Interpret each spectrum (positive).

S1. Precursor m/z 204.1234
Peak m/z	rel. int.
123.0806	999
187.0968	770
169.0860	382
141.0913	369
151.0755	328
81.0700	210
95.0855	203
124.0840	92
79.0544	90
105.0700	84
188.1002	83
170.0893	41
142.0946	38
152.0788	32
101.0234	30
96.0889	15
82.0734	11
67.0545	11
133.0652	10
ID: The ion is C9H18NO4+. Estimated probability 1.00. Retention time: 147 s.

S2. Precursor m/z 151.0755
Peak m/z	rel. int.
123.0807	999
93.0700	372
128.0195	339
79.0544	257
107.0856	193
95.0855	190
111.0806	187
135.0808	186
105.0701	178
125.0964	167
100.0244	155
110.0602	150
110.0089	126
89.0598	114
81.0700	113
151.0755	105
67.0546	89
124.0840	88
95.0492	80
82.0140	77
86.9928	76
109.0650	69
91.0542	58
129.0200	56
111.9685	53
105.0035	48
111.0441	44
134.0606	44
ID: The ion is C9H11O2+. Estimated probability 1.00. Retention time: 147 s.

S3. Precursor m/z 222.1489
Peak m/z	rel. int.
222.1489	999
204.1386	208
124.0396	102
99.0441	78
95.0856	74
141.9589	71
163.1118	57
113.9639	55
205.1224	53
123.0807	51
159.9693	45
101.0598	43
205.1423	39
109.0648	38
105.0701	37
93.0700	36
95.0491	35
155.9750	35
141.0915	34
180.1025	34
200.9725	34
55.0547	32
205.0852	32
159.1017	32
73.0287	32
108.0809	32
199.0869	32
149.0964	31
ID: The ion is C13H20NO2+. Estimated probability 0.94. Retention time: 148 s.

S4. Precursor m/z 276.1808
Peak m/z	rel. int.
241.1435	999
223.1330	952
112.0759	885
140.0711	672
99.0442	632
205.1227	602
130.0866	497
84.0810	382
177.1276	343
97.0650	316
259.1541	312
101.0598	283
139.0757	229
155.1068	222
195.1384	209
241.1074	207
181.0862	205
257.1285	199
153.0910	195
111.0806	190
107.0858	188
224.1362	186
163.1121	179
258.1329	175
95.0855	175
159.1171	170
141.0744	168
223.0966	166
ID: The ion is C13H26NO5+. Estimated probability 1.00. Retention time: 148 s.

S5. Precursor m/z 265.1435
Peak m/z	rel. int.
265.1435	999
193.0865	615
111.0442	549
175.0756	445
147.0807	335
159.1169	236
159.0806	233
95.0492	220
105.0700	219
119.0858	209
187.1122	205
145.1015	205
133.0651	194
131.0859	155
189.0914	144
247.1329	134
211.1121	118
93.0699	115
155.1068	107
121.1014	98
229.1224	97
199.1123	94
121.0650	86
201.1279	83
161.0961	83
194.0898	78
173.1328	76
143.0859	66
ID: The ion is C15H21O4+. Estimated probability 1.00. Retention time: 148 s.

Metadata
Species: Homo sapiens
Instrument: Q Exactive
Study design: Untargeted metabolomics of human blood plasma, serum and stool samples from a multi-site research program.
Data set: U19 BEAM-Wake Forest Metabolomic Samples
Keywords: Serum, Plasma, Fecal
Repository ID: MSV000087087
